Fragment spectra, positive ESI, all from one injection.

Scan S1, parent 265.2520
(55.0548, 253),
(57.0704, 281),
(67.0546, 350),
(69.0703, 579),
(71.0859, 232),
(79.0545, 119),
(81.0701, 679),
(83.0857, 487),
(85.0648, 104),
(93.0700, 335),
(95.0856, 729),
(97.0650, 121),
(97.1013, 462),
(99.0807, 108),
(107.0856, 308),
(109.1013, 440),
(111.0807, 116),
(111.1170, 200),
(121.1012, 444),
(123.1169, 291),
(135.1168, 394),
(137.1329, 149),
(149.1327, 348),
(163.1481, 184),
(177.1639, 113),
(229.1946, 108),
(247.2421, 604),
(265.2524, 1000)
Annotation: Lipid FA 18:1 (C18H34O2, [M+H-H2O]+), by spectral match. Retention time: 324 s.
Annotated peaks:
  265.2524 C18H33O+ precursor
  247.2421 C18H31+ (H2O lost)
  177.1639 C13H21+ (C5H12O lost)
  163.1481 C12H19+ (C6H14O lost)
  149.1327 C11H17+ (C7H16O lost)
  137.1329 C10H17+ (C8H16O lost)
  135.1168 C10H15+ (C8H18O lost)
  123.1169 C9H15+ (C9H18O lost)
  111.1170 C8H15+ (C10H18O lost)
  111.0807 C7H11O+ (C11H22 lost)
  109.1013 C8H13+ (C10H20O lost)
  107.0856 C8H11+ (C10H22O lost)
  99.0807 C6H11O+ (C12H22 lost)
  97.1013 C7H13+ (C11H20O lost)
  97.0650 C6H9O+ (C12H24 lost)
  95.0856 C7H11+ (C11H22O lost)
  93.0700 C7H9+ (C11H24O lost)
  85.0648 C5H9O+ (C13H24 lost)
  83.0857 C6H11+ (C12H22O lost)
  81.0701 C6H9+ (C12H24O lost)
  79.0545 C6H7+ (C12H26O lost)
  71.0859 C5H11+ (C13H22O lost)
  69.0703 C5H9+ (C13H24O lost)
  67.0546 C5H7+ (C13H26O lost)
  57.0704 C4H9+
  55.0548 C4H7+

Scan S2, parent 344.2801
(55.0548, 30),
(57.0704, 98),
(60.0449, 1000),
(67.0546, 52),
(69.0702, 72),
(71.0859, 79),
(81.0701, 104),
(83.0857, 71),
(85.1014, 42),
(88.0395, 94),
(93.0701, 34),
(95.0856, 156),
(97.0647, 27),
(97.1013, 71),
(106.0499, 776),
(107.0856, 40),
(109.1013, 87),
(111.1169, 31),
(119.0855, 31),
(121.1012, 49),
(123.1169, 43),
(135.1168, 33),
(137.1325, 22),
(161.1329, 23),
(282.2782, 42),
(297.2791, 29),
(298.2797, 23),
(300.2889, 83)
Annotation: Ion formula C19H38NO4+; adduct and structure open. Likely class: Carboxylic acids and derivatives. (p = 1.00). Retention time: 324 s.
Annotated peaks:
  300.2889 C18H38NO2+ (CO2 lost)
  282.2782 C18H36NO+ (CH2O3 lost)
  123.1169 C9H15+
  109.1013 C8H13+
  107.0856 C8H11+
  106.0499 C3H8NO3+
  97.1013 C7H13+
  95.0856 C7H11+
  88.0395 C3H6NO2+
  85.1014 C6H13+
  83.0857 C6H11+
  81.0701 C6H9+
  71.0859 C5H11+
  69.0702 C5H9+
  67.0546 C5H7+
  60.0449 C2H6NO+
  57.0704 C4H9+

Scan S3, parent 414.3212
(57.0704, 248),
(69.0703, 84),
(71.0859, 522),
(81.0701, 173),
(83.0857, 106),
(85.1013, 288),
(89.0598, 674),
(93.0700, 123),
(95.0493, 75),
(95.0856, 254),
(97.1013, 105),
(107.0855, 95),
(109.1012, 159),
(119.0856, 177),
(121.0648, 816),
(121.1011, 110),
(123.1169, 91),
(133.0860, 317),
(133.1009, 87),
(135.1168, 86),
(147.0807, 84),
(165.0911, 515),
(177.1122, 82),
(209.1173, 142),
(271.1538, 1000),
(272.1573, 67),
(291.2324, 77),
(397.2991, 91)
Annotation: Ion formula C23H44NO5+; adduct and structure open. (p = 1.00). Retention time: 326 s.
Annotated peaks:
  271.1538 C14H23O5+ (C9H21N lost)
  209.1173 C12H17O3+
  165.0911 C10H13O2+
  147.0807 C10H11O+
  135.1168 C10H15+
  123.1169 C9H15+
  121.0648 C8H9O+
  119.0856 C9H11+
  109.1012 C8H13+
  107.0855 C8H11+
  97.1013 C7H13+
  95.0856 C7H11+
  95.0493 C6H7O+
  93.0700 C7H9+
  85.1013 C6H13+
  83.0857 C6H11+
  81.0701 C6H9+
  71.0859 C5H11+
  69.0703 C5H9+
  57.0704 C4H9+

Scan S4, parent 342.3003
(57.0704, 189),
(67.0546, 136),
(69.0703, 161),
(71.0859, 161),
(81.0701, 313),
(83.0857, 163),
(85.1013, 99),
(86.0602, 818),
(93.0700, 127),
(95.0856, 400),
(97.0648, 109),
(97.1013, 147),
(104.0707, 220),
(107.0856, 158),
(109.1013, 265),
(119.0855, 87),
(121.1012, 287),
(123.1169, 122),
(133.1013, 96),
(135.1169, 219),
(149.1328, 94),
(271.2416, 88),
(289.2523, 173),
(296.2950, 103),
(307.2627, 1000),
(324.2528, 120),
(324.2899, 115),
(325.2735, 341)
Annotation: Ion formula C20H40NO3+; adduct and structure open. (p = 1.00). Retention time: 333 s.
Annotated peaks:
  325.2735 C20H37O3+ (NH3 lost)
  324.2899 C20H38NO2+ (H2O lost)
  307.2627 C20H35O2+ (H2O + NH3 lost)
  296.2950 C19H38NO+ (CH2O2 lost)
  289.2523 C20H33O+ (2 H2O + NH3 lost)
  271.2416 C20H31+ (H9NO3 lost)
  149.1328 C11H17+ (C9H23NO3 lost)
  135.1169 C10H15+
  123.1169 C9H15+
  119.0855 C9H11+
  109.1013 C8H13+
  107.0856 C8H11+
  97.1013 C7H13+
  97.0648 C6H9O+
  95.0856 C7H11+
  93.0700 C7H9+
  85.1013 C6H13+
  83.0857 C6H11+
  81.0701 C6H9+
  71.0859 C5H11+
  69.0703 C5H9+
  67.0546 C5H7+
  57.0704 C4H9+

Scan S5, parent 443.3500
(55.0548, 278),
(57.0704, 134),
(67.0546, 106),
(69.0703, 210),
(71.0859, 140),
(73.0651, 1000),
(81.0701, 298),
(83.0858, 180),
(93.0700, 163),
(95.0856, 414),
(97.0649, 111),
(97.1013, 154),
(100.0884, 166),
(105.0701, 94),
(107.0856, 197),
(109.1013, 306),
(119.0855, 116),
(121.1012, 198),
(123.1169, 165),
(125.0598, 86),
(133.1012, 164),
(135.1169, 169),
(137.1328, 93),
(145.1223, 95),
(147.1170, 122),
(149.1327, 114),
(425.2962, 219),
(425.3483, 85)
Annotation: Likely formula C29H46O3 ([M+H]+, ion C29H47O3+). (p = 0.78). Retention time: 333 s.
Annotated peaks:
  149.1327 C11H17+
  147.1170 C11H15+
  145.1223 C8H17O2+
  137.1328 C10H17+
  135.1169 C10H15+
  125.0598 C7H9O2+
  123.1169 C9H15+
  119.0855 C9H11+
  109.1013 C8H13+
  107.0856 C8H11+
  105.0701 C8H9+
  97.1013 C7H13+
  97.0649 C6H9O+
  95.0856 C7H11+
  93.0700 C7H9+
  83.0858 C6H11+
  81.0701 C6H9+
  73.0651 C4H9O+
  71.0859 C5H11+
  69.0703 C5H9+
  67.0546 C5H7+
  57.0704 C4H9+
  55.0548 C4H7+

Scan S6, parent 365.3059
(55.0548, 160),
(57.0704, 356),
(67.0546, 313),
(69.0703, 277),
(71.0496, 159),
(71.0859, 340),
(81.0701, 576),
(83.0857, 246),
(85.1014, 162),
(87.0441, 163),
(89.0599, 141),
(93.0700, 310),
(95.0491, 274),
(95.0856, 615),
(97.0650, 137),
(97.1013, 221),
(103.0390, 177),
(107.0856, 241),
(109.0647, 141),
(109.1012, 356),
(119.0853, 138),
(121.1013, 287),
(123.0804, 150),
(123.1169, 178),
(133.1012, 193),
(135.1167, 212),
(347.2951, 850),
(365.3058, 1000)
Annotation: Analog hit: FA 18:2;O | [M+H]+ | delta +68.0626 | +C5H8. (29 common, 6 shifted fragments) Formula C23H40O3, [M+H]+. The scaffold is a hypothesis. Retention time: 333 s.
Annotated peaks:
  365.3058 C23H41O3+ precursor
  347.2951 C23H39O2+ (H2O lost)
  135.1167 C10H15+
  123.1169 C9H15+
  119.0853 C9H11+
  109.1012 C8H13+
  107.0856 C8H11+
  97.1013 C7H13+
  97.0650 C6H9O+
  95.0856 C7H11+
  93.0700 C7H9+
  85.1014 C6H13+
  83.0857 C6H11+
  81.0701 C6H9+
  71.0859 C5H11+
  71.0496 C4H7O+
  69.0703 C5H9+
  67.0546 C5H7+
  57.0704 C4H9+
  55.0548 C4H7+

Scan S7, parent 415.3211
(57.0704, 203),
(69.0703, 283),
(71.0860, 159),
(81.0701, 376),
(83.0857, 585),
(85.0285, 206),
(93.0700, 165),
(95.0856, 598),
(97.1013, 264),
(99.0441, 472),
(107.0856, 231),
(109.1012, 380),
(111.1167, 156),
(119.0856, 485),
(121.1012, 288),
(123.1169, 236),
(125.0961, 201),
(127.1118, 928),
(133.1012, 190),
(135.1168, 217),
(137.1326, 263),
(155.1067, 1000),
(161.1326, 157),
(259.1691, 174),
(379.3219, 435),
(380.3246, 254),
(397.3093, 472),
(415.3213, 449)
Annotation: Best ion formula, uncertain: C27H43O3+. (p = 0.81). Retention time: 338 s.
Annotated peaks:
  415.3213 C27H43O3+ precursor
  397.3093 C27H41O2+ (H2O lost)
  259.1691 C17H23O2+ (C10H20O lost)
  161.1326 C12H17+
  155.1067 C9H15O2+
  137.1326 C10H17+
  135.1168 C10H15+
  127.1118 C8H15O+
  123.1169 C9H15+
  119.0856 C9H11+
  111.1167 C8H15+
  109.1012 C8H13+
  107.0856 C8H11+
  99.0441 C5H7O2+
  97.1013 C7H13+
  95.0856 C7H11+
  93.0700 C7H9+
  85.0285 C4H5O2+
  83.0857 C6H11+
  81.0701 C6H9+
  71.0860 C5H11+
  69.0703 C5H9+
  57.0704 C4H9+

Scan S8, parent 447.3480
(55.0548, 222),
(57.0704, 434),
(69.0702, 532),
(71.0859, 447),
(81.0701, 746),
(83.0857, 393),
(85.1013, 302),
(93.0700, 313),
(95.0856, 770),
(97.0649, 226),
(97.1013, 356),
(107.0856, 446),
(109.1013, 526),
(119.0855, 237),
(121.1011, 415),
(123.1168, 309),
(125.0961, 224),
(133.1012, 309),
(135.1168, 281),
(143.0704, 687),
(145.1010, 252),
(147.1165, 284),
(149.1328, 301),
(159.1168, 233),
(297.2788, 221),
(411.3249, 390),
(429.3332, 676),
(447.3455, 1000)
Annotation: Ion formula C28H47O4+; adduct and structure open. (p = 0.97). Retention time: 339 s.
Annotated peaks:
  447.3455 C28H47O4+ precursor
  411.3249 C28H43O2+ (2 H2O lost)
  297.2788 C19H37O2+ (C9H10O2 lost)
  159.1168 C12H15+
  149.1328 C11H17+
  147.1165 C11H15+
  145.1010 C11H13+
  143.0704 C7H11O3+
  135.1168 C10H15+
  123.1168 C9H15+
  119.0855 C9H11+
  109.1013 C8H13+
  107.0856 C8H11+
  97.1013 C7H13+
  97.0649 C6H9O+
  95.0856 C7H11+
  93.0700 C7H9+
  85.1013 C6H13+
  83.0857 C6H11+
  81.0701 C6H9+
  71.0859 C5H11+
  69.0702 C5H9+
  57.0704 C4H9+
  55.0548 C4H7+

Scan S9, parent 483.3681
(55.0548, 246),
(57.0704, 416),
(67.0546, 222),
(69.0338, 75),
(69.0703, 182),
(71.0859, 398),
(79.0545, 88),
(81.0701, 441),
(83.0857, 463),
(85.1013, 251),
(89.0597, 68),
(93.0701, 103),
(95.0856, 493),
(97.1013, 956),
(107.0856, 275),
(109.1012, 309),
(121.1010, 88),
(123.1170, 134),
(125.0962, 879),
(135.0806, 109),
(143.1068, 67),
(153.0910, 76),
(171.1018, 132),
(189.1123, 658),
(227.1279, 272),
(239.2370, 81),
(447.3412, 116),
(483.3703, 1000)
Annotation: Ion formula C28H51O6+; adduct and structure open. May be an in-source fragment. (p = 0.91). Retention time: 348 s.
Annotated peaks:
  483.3703 C28H51O6+ precursor
  239.2370 C16H31O+
  227.1279 C12H19O4+
  189.1123 C9H17O4+
  171.1018 C9H15O3+
  153.0910 C9H13O2+
  143.1068 C8H15O2+
  135.0806 C9H11O+
  123.1170 C9H15+
  109.1012 C8H13+
  107.0856 C8H11+
  97.1013 C7H13+
  95.0856 C7H11+
  93.0701 C7H9+
  85.1013 C6H13+
  83.0857 C6H11+
  81.0701 C6H9+
  79.0545 C6H7+
  71.0859 C5H11+
  69.0703 C5H9+
  69.0338 C4H5O+
  67.0546 C5H7+
  57.0704 C4H9+
  55.0548 C4H7+

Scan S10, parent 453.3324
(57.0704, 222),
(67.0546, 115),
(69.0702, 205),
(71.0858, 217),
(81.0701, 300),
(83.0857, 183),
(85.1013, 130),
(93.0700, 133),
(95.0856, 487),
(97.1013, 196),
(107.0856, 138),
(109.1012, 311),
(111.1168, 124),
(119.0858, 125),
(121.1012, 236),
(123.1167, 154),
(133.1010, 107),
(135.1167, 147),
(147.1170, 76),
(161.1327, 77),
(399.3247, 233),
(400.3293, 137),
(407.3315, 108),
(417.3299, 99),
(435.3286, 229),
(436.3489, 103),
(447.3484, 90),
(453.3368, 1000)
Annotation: Best ion formula, uncertain: C28H46NaO3+. This ion alone may not settle the call. (p = 0.74). Retention time: 348 s.
Annotated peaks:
  453.3368 C28H46NaO3+ precursor
  161.1327 C12H17+
  147.1170 C11H15+
  135.1167 C10H15+
  123.1167 C9H15+
  119.0858 C9H11+
  111.1168 C8H15+
  109.1012 C8H13+
  107.0856 C8H11+
  97.1013 C7H13+
  95.0856 C7H11+
  93.0700 C7H9+
  85.1013 C6H13+
  83.0857 C6H11+
  81.0701 C6H9+
  71.0858 C5H11+
  69.0702 C5H9+
  67.0546 C5H7+
  57.0704 C4H9+

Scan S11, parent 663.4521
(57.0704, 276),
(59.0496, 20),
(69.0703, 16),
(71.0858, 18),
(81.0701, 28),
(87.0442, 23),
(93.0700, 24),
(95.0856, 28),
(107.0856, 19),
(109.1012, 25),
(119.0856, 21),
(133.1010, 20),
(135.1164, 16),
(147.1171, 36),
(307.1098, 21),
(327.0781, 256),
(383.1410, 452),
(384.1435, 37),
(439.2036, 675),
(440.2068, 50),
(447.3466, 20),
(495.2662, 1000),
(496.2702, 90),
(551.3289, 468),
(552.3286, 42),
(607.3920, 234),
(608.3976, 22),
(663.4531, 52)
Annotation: Precursor ion composition C42H64O4P+; no structure assigned. Retention time: 352 s.
Annotated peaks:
  663.4531 C42H64O4P+ precursor
  607.3920 C38H56O4P+ (C4H8 lost)
  551.3289 C34H48O4P+ (C8H16 lost)
  495.2662 C30H40O4P+ (C12H24 lost)
  439.2036 C26H32O4P+
  383.1410 C22H24O4P+
  327.0781 C18H16O4P+
  57.0704 C4H9+

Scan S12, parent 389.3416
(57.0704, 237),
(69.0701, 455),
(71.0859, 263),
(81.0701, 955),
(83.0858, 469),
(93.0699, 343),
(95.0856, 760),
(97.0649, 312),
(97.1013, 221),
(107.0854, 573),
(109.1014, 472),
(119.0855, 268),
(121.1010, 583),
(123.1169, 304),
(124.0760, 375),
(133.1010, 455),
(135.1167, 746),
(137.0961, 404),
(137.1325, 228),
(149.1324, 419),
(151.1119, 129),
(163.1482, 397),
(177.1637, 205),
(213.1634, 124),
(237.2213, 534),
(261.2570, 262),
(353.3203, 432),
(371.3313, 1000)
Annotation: Ion formula C26H45O2+; adduct and structure open. (p = 0.99). Retention time: 354 s.
Annotated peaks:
  371.3313 C26H43O+ (H2O lost)
  353.3203 C26H41+ (2 H2O lost)
  261.2570 C19H33+ (C7H12O2 lost)
  237.2213 C16H29O+ (C10H16O lost)
  213.1634 C16H21+ (C10H24O2 lost)
  177.1637 C13H21+
  163.1482 C12H19+
  151.1119 C10H15O+
  149.1324 C11H17+
  137.1325 C10H17+
  137.0961 C9H13O+
  135.1167 C10H15+
  123.1169 C9H15+
  119.0855 C9H11+
  109.1014 C8H13+
  107.0854 C8H11+
  97.1013 C7H13+
  97.0649 C6H9O+
  95.0856 C7H11+
  93.0699 C7H9+
  83.0858 C6H11+
  81.0701 C6H9+
  71.0859 C5H11+
  69.0701 C5H9+
  57.0704 C4H9+

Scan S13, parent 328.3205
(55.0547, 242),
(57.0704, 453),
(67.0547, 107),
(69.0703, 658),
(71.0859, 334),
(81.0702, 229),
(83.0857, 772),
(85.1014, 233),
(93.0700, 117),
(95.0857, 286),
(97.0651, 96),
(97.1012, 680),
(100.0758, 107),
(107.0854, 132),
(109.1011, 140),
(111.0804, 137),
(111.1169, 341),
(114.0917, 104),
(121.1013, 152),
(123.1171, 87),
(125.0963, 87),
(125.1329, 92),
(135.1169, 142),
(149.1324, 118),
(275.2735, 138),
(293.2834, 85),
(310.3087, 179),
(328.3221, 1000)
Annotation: Ion formula C20H42NO2+; adduct and structure open. (p = 1.00). Retention time: 355 s.
Annotated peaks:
  328.3221 C20H42NO2+ precursor
  293.2834 C20H37O+ (H2O + NH3 lost)
  275.2735 C20H35+ (2 H2O + NH3 lost)
  149.1324 C11H17+ (C9H25NO2 lost)
  135.1169 C10H15+ (C10H27NO2 lost)
  125.1329 C9H17+
  123.1171 C9H15+
  114.0917 C6H12NO+
  111.1169 C8H15+
  111.0804 C7H11O+
  109.1011 C8H13+
  107.0854 C8H11+
  100.0758 C5H10NO+
  97.1012 C7H13+
  97.0651 C6H9O+
  95.0857 C7H11+
  93.0700 C7H9+
  85.1014 C6H13+
  83.0857 C6H11+
  81.0702 C6H9+
  71.0859 C5H11+
  69.0703 C5H9+
  67.0547 C5H7+
  57.0704 C4H9+
  55.0547 C4H7+

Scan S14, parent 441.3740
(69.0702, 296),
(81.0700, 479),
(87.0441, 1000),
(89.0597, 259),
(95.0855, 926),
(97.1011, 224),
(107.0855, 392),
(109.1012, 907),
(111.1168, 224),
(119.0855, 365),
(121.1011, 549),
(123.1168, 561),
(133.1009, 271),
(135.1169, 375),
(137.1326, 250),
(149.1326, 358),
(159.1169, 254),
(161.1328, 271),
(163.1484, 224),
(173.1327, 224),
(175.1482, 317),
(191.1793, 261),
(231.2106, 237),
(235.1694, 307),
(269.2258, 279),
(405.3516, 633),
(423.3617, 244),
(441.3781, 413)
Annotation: Likely formula C30H48O2 ([M+H]+, ion C30H49O2+). (p = 0.82). Retention time: 355 s.
Annotated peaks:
  441.3781 C30H49O2+ precursor
  423.3617 C30H47O+ (H2O lost)
  405.3516 C30H45+ (2 H2O lost)
  269.2258 C20H29+ (C10H20O2 lost)
  235.1694 C15H23O2+
  231.2106 C17H27+
  191.1793 C14H23+
  175.1482 C13H19+
  173.1327 C13H17+
  163.1484 C12H19+
  161.1328 C12H17+
  159.1169 C12H15+
  149.1326 C11H17+
  137.1326 C10H17+
  135.1169 C10H15+
  123.1168 C9H15+
  119.0855 C9H11+
  111.1168 C8H15+
  109.1012 C8H13+
  107.0855 C8H11+
  97.1011 C7H13+
  95.0855 C7H11+
  87.0441 C4H7O2+
  81.0700 C6H9+
  69.0702 C5H9+

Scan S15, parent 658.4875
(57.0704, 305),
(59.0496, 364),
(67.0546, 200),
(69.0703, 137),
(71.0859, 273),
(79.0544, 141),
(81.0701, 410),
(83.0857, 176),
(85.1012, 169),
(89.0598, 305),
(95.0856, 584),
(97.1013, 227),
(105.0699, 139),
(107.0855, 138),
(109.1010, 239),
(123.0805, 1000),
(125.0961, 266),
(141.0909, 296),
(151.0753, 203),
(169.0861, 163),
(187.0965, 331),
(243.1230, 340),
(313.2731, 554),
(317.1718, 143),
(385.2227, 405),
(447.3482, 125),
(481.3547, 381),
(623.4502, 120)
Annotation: Likely formula C36H64O9 ([M+NH4]+, ion C36H68NO9+). (p = 0.97). Retention time: 356 s.
Annotated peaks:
  623.4502 C36H63O8+ (H2O + NH3 lost)
  481.3547 C28H49O6+ (C8H19NO3 lost)
  385.2227 C20H33O7+
  313.2731 C19H37O3+
  243.1230 C12H19O5+
  187.0965 C9H15O4+
  169.0861 C9H13O3+
  151.0753 C9H11O2+
  141.0909 C8H13O2+
  109.1010 C8H13+
  107.0855 C8H11+
  105.0699 C8H9+
  97.1013 C7H13+
  95.0856 C7H11+
  85.1012 C6H13+
  83.0857 C6H11+
  81.0701 C6H9+
  79.0544 C6H7+
  71.0859 C5H11+
  69.0703 C5H9+
  67.0546 C5H7+
  59.0496 C3H7O+
  57.0704 C4H9+

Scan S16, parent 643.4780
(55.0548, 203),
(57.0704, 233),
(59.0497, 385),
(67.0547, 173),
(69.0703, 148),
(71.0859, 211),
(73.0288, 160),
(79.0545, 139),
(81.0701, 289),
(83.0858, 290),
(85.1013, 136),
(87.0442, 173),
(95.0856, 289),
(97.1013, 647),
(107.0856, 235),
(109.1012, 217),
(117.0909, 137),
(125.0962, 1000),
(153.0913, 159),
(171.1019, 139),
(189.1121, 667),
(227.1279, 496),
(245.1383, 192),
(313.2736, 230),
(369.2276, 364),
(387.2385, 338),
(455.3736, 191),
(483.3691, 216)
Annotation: Likely formula C36H66O9 ([M+H]+, ion C36H67O9+). (p = 0.97). Retention time: 358 s.
Annotated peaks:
  483.3691 C28H51O6+ (C8H16O3 lost)
  455.3736 C27H51O5+ (C9H16O4 lost)
  387.2385 C20H35O7+
  369.2276 C20H33O6+
  313.2736 C19H37O3+
  245.1383 C12H21O5+
  227.1279 C12H19O4+
  189.1121 C9H17O4+
  171.1019 C9H15O3+
  153.0913 C9H13O2+
  117.0909 C6H13O2+
  109.1012 C8H13+
  107.0856 C8H11+
  97.1013 C7H13+
  95.0856 C7H11+
  87.0442 C4H7O2+
  85.1013 C6H13+
  83.0858 C6H11+
  81.0701 C6H9+
  79.0545 C6H7+
  73.0288 C3H5O2+
  71.0859 C5H11+
  69.0703 C5H9+
  67.0547 C5H7+
  59.0497 C3H7O+
  57.0704 C4H9+
  55.0548 C4H7+

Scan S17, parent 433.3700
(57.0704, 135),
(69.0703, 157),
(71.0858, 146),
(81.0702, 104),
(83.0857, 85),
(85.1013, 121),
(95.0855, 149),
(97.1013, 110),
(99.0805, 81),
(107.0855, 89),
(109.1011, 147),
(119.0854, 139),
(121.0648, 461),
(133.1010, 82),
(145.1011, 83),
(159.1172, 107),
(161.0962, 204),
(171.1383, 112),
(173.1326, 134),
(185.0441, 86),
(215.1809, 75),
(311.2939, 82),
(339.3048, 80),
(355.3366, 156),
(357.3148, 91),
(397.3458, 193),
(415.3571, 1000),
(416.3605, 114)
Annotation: Best ion formula, uncertain: C28H49O3+. This ion alone may not settle the call. (p = 0.70). Retention time: 361 s.
Annotated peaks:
  415.3571 C28H47O2+ (H2O lost)
  397.3458 C28H45O+ (2 H2O lost)
  357.3148 C25H41O+ (C3H8O2 lost)
  355.3366 C26H43+ (C2H6O3 lost)
  339.3048 C25H39+ (C3H10O3 lost)
  311.2939 C20H39O2+ (C8H10O lost)
  173.1326 C13H17+
  171.1383 C10H19O2+
  161.0962 C11H13O+
  159.1172 C12H15+
  145.1011 C11H13+
  121.0648 C8H9O+
  119.0854 C9H11+
  109.1011 C8H13+
  107.0855 C8H11+
  99.0805 C6H11O+
  97.1013 C7H13+
  95.0855 C7H11+
  85.1013 C6H13+
  83.0857 C6H11+
  81.0702 C6H9+
  71.0858 C5H11+
  69.0703 C5H9+
  57.0704 C4H9+

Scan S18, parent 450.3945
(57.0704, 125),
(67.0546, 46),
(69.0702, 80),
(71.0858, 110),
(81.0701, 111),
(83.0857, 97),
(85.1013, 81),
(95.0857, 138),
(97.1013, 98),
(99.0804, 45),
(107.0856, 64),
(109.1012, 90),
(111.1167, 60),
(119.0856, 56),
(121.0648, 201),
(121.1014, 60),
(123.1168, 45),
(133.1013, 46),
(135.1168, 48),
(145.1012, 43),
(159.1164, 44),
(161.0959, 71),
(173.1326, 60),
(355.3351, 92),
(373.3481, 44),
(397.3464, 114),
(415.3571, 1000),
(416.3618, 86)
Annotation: Ion formula C28H52NO3+; adduct and structure open. (p = 1.00). Retention time: 362 s.
Annotated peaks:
  415.3571 C28H47O2+ (H2O + NH3 lost)
  397.3464 C28H45O+ (2 H2O + NH3 lost)
  373.3481 C26H45O+ (C2H7NO2 lost)
  355.3351 C26H43+ (C2H9NO3 lost)
  173.1326 C13H17+
  161.0959 C11H13O+
  159.1164 C12H15+
  145.1012 C11H13+
  135.1168 C10H15+
  123.1168 C9H15+
  121.0648 C8H9O+
  119.0856 C9H11+
  111.1167 C8H15+
  109.1012 C8H13+
  107.0856 C8H11+
  99.0804 C6H11O+
  97.1013 C7H13+
  95.0857 C7H11+
  85.1013 C6H13+
  83.0857 C6H11+
  81.0701 C6H9+
  71.0858 C5H11+
  69.0702 C5H9+
  67.0546 C5H7+
  57.0704 C4H9+

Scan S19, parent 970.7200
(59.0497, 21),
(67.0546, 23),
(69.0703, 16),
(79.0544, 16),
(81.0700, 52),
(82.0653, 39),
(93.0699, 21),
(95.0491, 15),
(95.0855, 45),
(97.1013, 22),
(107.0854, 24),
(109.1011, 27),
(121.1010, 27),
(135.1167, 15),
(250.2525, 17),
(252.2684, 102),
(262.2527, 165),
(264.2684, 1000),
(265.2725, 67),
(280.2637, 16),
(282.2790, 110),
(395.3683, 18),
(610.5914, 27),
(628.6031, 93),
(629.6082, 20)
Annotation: Likely formula C54H99NO13 ([M+H]+, ion C54H100NO13+). (p = 0.96). Retention time: 364 s.
Annotated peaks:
  628.6031 C42H78NO2+
  282.2790 C18H36NO+
  264.2684 C18H34N+
  262.2527 C18H32N+
  252.2684 C17H34N+
  95.0855 C7H11+
  81.0700 C6H9+

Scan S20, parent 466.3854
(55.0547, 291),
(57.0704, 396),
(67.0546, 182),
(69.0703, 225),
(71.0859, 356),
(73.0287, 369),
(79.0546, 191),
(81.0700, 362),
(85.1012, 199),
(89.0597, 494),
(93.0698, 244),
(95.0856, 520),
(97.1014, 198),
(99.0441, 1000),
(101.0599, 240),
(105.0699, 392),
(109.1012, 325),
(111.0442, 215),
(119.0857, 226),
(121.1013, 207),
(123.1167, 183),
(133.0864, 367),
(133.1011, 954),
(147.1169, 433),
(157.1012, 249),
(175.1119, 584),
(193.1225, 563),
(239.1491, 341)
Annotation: Likely formula C28H48O4 ([M+NH4]+, ion C28H52NO4+). (p = 0.93). Retention time: 372 s.
Annotated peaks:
  193.1225 C12H17O2+
  175.1119 C12H15O+
  157.1012 C12H13+
  147.1169 C11H15+
  123.1167 C9H15+
  119.0857 C9H11+
  111.0442 C6H7O2+
  109.1012 C8H13+
  105.0699 C8H9+
  101.0599 C5H9O2+
  99.0441 C5H7O2+
  97.1014 C7H13+
  95.0856 C7H11+
  93.0698 C7H9+
  85.1012 C6H13+
  81.0700 C6H9+
  79.0546 C6H7+
  73.0287 C3H5O2+
  71.0859 C5H11+
  69.0703 C5H9+
  67.0546 C5H7+
  57.0704 C4H9+
  55.0547 C4H7+

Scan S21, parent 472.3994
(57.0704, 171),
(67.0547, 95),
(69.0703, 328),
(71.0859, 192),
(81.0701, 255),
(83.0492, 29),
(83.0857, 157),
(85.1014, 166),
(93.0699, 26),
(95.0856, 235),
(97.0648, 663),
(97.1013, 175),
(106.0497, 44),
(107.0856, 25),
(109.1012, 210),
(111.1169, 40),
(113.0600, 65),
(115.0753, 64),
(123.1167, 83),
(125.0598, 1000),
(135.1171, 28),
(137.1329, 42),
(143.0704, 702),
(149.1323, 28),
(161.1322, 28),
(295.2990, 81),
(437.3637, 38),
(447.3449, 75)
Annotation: Likely formula C27H50O5 ([M+NH4]+, ion C27H54NO5+). (p = 0.98). Retention time: 373 s.
Annotated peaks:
  295.2990 C20H39O+ (C7H15NO4 lost)
  143.0704 C7H11O3+
  137.1329 C10H17+
  125.0598 C7H9O2+
  123.1167 C9H15+
  115.0753 C6H11O2+
  113.0600 C6H9O2+
  109.1012 C8H13+
  97.1013 C7H13+
  97.0648 C6H9O+
  95.0856 C7H11+
  85.1014 C6H13+
  83.0857 C6H11+
  81.0701 C6H9+
  71.0859 C5H11+
  69.0703 C5H9+
  67.0547 C5H7+
  57.0704 C4H9+

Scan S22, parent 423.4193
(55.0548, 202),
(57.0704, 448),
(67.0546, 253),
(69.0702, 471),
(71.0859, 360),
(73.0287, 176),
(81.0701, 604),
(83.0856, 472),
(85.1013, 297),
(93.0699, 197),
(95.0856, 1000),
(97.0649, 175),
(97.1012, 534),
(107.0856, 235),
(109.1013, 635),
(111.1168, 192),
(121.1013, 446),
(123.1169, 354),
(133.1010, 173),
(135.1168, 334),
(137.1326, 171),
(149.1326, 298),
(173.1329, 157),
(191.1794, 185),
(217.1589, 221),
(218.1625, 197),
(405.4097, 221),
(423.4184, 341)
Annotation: Likely formula C28H54O2 ([M+H]+, ion C28H55O2+). (p = 0.87). Retention time: 374 s.
Annotated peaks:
  423.4184 C28H55O2+ precursor
  405.4097 C28H53O+ (H2O lost)
  191.1794 C14H23+
  149.1326 C11H17+
  137.1326 C10H17+
  135.1168 C10H15+
  123.1169 C9H15+
  111.1168 C8H15+
  109.1013 C8H13+
  107.0856 C8H11+
  97.1012 C7H13+
  97.0649 C6H9O+
  95.0856 C7H11+
  93.0699 C7H9+
  85.1013 C6H13+
  83.0856 C6H11+
  81.0701 C6H9+
  73.0287 C3H5O2+
  71.0859 C5H11+
  69.0702 C5H9+
  67.0546 C5H7+
  57.0704 C4H9+
  55.0548 C4H7+

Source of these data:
Organism: Homo sapiens
Acquired on: Q Exactive
Sample metadata: method: C18 positive ESI, Q Exactive; extract: ethanol-water (9:1); material: arm skin; clinical group: healthy
Dataset: Amerindians UrbanizationGradient
Tags: feces, urine, skin, urban
